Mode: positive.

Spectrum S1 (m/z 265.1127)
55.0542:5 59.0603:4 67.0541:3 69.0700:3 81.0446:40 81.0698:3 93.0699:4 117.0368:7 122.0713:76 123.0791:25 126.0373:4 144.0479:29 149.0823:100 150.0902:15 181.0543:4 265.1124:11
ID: Composition C12H17N4OS+; not identified further. Estimated probability 1.00. Elutes at 33 s.
Peaks:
- 55.0542 C4H7+
- 59.0603 C2H7N2+
- 81.0446 C4H5N2+ (C8H12N2OS lost)
- 93.0699 C7H9+ (C5H8N4OS lost)
- 117.0368 C5H9OS+ (C7H8N4 lost)
- 122.0713 C6H8N3+ (C6H9NOS lost)
- 123.0791 C6H9N3+•
- 144.0479 C6H10NOS+ (C6H7N3 lost)
- 149.0823 C7H9N4+ (C5H8OS lost)
- 150.0902 C7H10N4+•
- 181.0543 C7H9N4S+ (C5H8O lost)
- 265.1124 precursor

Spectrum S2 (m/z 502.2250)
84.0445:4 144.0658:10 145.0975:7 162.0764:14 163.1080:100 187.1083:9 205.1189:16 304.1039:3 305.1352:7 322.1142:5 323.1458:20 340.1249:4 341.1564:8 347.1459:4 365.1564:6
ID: C18H36N3O13+; most likely C18H35N3O13 as [M+H]+. No structure assigned. Likely class: Organooxygen compounds. Estimated probability 0.99. Elutes at 40 s.
Peaks:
- 144.0658 C6H10NO3+
- 145.0975 C6H13N2O2+
- 162.0764 C6H12NO4+
- 163.1080 C6H15N2O3+
- 187.1083 C8H15N2O3+
- 205.1189 C8H17N2O4+
- 305.1352 C12H21N2O7+ (C6H15NO6 lost)
- 322.1142 C12H20NO9+ (C6H16N2O4 lost)
- 323.1458 C12H23N2O8+ (C6H13NO5 lost)
- 340.1249 C12H22NO10+ (C6H14N2O3 lost)
- 341.1564 C12H25N2O9+ (C6H11NO4 lost)
- 365.1564 C14H25N2O9+ (C4H11NO4 lost)

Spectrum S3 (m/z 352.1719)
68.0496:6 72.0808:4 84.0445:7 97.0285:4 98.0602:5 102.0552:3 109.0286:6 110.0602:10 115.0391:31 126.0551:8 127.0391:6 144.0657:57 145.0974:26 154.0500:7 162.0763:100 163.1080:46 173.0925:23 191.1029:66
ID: C13H26N3O8+; most likely C13H25N3O8 as [M+H]+. No structure assigned. Likely class: Organooxygen compounds. Estimated probability 0.97. Elutes at 40 s.
Peaks:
- 68.0496 C4H6N+
- 72.0808 C4H10N+
- 84.0445 C4H6NO+
- 98.0602 C5H8NO+
- 109.0286 C6H5O2+
- 110.0602 C6H8NO+
- 115.0391 C5H7O3+
- 126.0551 C6H8NO2+
- 127.0391 C6H7O3+
- 144.0657 C6H10NO3+
- 145.0974 C6H13N2O2+
- 154.0500 C7H8NO3+ (C6H18N2O5 lost)
- 162.0763 C6H12NO4+ (C7H14N2O4 lost)
- 163.1080 C6H15N2O3+ (C7H11NO5 lost)
- 173.0925 C7H13N2O3+ (C6H13NO5 lost)
- 191.1029 C7H15N2O4+ (C6H11NO4 lost)

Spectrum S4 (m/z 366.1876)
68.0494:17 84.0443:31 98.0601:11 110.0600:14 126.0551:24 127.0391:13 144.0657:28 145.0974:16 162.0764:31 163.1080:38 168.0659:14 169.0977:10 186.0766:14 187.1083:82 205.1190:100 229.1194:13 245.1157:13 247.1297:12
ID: C14H28N3O8+; most likely C14H27N3O8 as [M+H]+. No structure assigned. Likely class: Organooxygen compounds. Estimated probability 0.93. Elutes at 40 s.
Peaks:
- 68.0494 C4H6N+
- 84.0443 C4H6NO+
- 98.0601 C5H8NO+
- 110.0600 C6H8NO+
- 126.0551 C6H8NO2+
- 127.0391 C6H7O3+
- 144.0657 C6H10NO3+
- 145.0974 C6H13N2O2+
- 162.0764 C6H12NO4+
- 163.1080 C6H15N2O3+
- 168.0659 C8H10NO3+ (C6H18N2O5 lost)
- 169.0977 C8H13N2O2+ (C6H15NO6 lost)
- 186.0766 C8H12NO4+ (C6H16N2O4 lost)
- 187.1083 C8H15N2O3+ (C6H13NO5 lost)
- 205.1190 C8H17N2O4+ (C6H11NO4 lost)
- 245.1157 C13H15N3O2+•
- 247.1297 C10H19N2O5+ (C4H9NO3 lost)

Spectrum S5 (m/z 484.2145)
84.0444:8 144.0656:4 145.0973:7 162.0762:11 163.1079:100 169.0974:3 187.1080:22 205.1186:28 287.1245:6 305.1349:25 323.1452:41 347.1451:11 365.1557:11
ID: C18H34N3O12+; most likely C18H33N3O12 as [M+H]+. No structure assigned. Likely class: Organooxygen compounds. Estimated probability 0.98. Elutes at 40 s.
Peaks:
- 84.0444 C4H6NO+
- 144.0656 C6H10NO3+
- 145.0973 C6H13N2O2+
- 162.0762 C6H12NO4+
- 163.1079 C6H15N2O3+
- 187.1080 C8H15N2O3+
- 205.1186 C8H17N2O4+
- 287.1245 C12H19N2O6+ (C6H15NO6 lost)
- 305.1349 C12H21N2O7+ (C6H13NO5 lost)
- 323.1452 C12H23N2O8+ (C6H11NO4 lost)
- 347.1451 C14H23N2O8+ (C4H11NO4 lost)
- 365.1557 C14H25N2O9+ (C4H9NO3 lost)

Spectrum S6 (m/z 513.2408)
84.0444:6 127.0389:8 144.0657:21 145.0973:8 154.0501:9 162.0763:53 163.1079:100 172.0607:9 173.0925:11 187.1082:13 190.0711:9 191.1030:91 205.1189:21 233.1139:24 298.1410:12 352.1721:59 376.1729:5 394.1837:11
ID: C19H37N4O12+; most likely C19H36N4O12 as [M+H]+. No structure assigned. Likely class: Organooxygen compounds. Estimated probability 0.99. Elutes at 40 s.
Peaks:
- 84.0444 C4H6NO+
- 127.0389 C6H7O3+
- 144.0657 C6H10NO3+
- 145.0973 C6H13N2O2+
- 154.0501 C7H8NO3+
- 162.0763 C6H12NO4+
- 163.1079 C6H15N2O3+
- 172.0607 C7H10NO4+
- 173.0925 C7H13N2O3+
- 187.1082 C8H15N2O3+
- 190.0711 C7H12NO5+
- 191.1030 C7H15N2O4+
- 205.1189 C8H17N2O4+
- 233.1139 C9H17N2O5+
- 298.1410 C15H22O6+•
- 352.1721 C13H26N3O8+ (C6H11NO4 lost)

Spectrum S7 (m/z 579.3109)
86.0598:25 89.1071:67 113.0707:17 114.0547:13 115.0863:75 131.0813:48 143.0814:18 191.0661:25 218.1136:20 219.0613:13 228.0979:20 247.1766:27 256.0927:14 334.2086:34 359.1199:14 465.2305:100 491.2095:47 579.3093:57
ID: C22H43N8O10+; most likely C22H42N8O10 as [M+H]+. No structure assigned. Likely class: Carboxylic acids and derivatives. Estimated probability 0.99. Elutes at 42 s.
Peaks:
- 86.0598 C4H8NO+
- 89.1071 C4H13N2+
- 113.0707 C5H9N2O+
- 114.0547 C5H8NO2+
- 115.0863 C5H11N2O+
- 131.0813 C5H11N2O2+
- 143.0814 C6H11N2O2+
- 191.0661 C6H11N2O5+
- 218.1136 C8H16N3O4+
- 219.0613 C7H11N2O6+
- 228.0979 C9H14N3O4+
- 247.1766 C10H23N4O3+
- 256.0927 C10H14N3O5+
- 334.2086 C13H28N5O5+
- 359.1199 C13H19N4O8+
- 465.2305 C17H33N6O9+ (C5H10N2O lost)
- 491.2095 C18H31N6O10+ (C4H12N2 lost)
- 579.3093 precursor

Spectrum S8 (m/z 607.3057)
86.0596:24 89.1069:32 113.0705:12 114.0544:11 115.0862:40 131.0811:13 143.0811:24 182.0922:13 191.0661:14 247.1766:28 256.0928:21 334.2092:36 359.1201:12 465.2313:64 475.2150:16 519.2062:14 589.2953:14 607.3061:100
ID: C23H43N8O11+; most likely C23H42N8O11 as [M+H]+. No structure assigned. Estimated probability 0.99. Elutes at 49 s.
Ranked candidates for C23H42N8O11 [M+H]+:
- NCCCCNC(=O)C(CCCN(O)C=O)NC(=O)C(CO)NC(=O)C(NC(=O)C(CCCN)NC=O)C(O)C(=O)O (in silico), p=0.13
- something else, p=0.87
Peaks:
- 86.0596 C4H8NO+
- 89.1069 C4H13N2+
- 113.0705 C5H9N2O+
- 114.0544 C5H8NO2+
- 115.0862 C5H11N2O+
- 131.0811 C5H11N2O2+
- 143.0811 C6H11N2O2+
- 182.0922 C8H12N3O2+
- 191.0661 C6H11N2O5+
- 247.1766 C10H23N4O3+
- 256.0928 C10H14N3O5+
- 334.2092 C13H28N5O5+
- 359.1201 C13H19N4O8+
- 475.2150 C18H31N6O9+ (C5H12N2O2 lost)
- 519.2062 C19H31N6O11+ (C4H12N2 lost)
- 589.2953 C23H41N8O10+ (H2O lost)
- 607.3061 precursor

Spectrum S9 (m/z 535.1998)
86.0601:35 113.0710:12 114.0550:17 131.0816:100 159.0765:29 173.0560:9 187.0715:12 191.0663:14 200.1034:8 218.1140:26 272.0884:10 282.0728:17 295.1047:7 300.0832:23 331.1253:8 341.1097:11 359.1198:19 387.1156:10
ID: C19H31N6O12+; most likely C19H30N6O12 as [M+H]+. No structure assigned. Estimated probability 0.91. Elutes at 55 s.
Ranked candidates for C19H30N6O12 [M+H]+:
- O=CNC(CCCN(O)C=O)C(=O)NC(C(=O)NC(CO)C(=O)NC1CCCN(O)C1=O)C(O)C(=O)O (in silico), p=0.16
- something else, p=0.84
Peaks:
- 86.0601 C4H8NO+
- 113.0710 C5H9N2O+
- 114.0550 C5H8NO2+
- 131.0816 C5H11N2O2+
- 159.0765 C6H11N2O3+
- 173.0560 C6H9N2O4+
- 187.0715 C7H11N2O4+
- 191.0663 C6H11N2O5+
- 200.1034 C8H14N3O3+
- 218.1140 C8H16N3O4+
- 272.0884 C10H14N3O6+
- 282.0728 C11H12N3O6+
- 295.1047 C12H15N4O5+
- 300.0832 C11H14N3O7+
- 331.1253 C12H19N4O7+
- 341.1097 C13H17N4O7+ (C6H14N2O5 lost)
- 387.1156 C14H19N4O9+ (C5H12N2O3 lost)

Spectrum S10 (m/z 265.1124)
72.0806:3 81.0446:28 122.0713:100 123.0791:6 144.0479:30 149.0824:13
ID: [M]+, C12H17N4OS, Cc1ncc(C[n+]2csc(CCO)c2C)c(=N)[nH]1, Thiamine [level 2]. Class: Organoheterocyclic compounds / Diazines. Elutes at 57 s.
Peaks:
- 81.0446 C4H5N2+ (C8H12N2OS lost)
- 122.0713 C6H8N3+ (C6H9NOS lost)
- 144.0479 C6H10NOS+ (C6H7N3 lost)

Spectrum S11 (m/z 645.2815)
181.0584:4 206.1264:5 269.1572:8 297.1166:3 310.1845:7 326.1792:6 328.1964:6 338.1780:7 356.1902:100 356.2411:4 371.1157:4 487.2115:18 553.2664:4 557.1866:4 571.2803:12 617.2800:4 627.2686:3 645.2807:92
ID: C23H42N8NaO12+; most likely C23H42N8O12 as [M+Na]+. No structure assigned. Likely class: Carboxylic acids and derivatives. Another ion of the same compound would help confirm this. Estimated probability 0.92. Elutes at 63 s.
Peaks:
- 206.1264 C9H17N3NaO+
- 269.1572 C7H21N6O5+
- 338.1780 C10H24N7O6+
- 571.2803 C21H40N8NaO9+ (C2H2O3 lost)
- 645.2807 precursor

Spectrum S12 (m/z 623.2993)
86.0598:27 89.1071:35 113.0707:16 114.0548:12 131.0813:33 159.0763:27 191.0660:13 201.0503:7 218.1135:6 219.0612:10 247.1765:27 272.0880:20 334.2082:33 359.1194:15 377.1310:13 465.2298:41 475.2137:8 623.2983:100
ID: C23H43N8O12+; most likely C23H42N8O12 as [M+H]+. No structure assigned. Likely class: Carboxylic acids and derivatives. Estimated probability 0.99. Elutes at 63 s.
Ranked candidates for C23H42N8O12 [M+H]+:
- Malleobactin X, NCCCCNC(=O)C(CCCN(O)C=O)NC(=O)C(CO)NC(=O)C(NC(=O)C(N)CCCN(O)C=O)C(O)C(=O)O, p=0.18
- Malleobactin B, NCCCCNC(=O)C(CCCN(O)C=O)NC(=O)C(CO)NC(=O)C(NC(=O)C(CCCNO)NC=O)C(O)C(=O)O, p=0.15
- something else, p=0.67
Peaks:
- 86.0598 C4H8NO+
- 89.1071 C4H13N2+
- 113.0707 C5H9N2O+
- 114.0548 C5H8NO2+
- 131.0813 C5H11N2O2+
- 159.0763 C6H11N2O3+
- 191.0660 C6H11N2O5+
- 201.0503 C7H9N2O5+
- 218.1135 C8H16N3O4+
- 219.0612 C7H11N2O6+
- 247.1765 C10H23N4O3+
- 272.0880 C10H14N3O6+
- 334.2082 C13H28N5O5+
- 377.1310 C13H21N4O9+
- 465.2298 C17H33N6O9+ (C6H10N2O3 lost)
- 475.2137 C18H31N6O9+ (C5H12N2O3 lost)
- 623.2983 precursor

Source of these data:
Source: Burkholderia
MS platform: Orbitrap ID-X
Study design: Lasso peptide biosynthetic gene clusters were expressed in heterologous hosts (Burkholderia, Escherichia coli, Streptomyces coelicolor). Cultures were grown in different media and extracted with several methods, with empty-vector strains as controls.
Sample: method: Orbitrap ID-X LC-MS/MS; extract: XAD resin
Title: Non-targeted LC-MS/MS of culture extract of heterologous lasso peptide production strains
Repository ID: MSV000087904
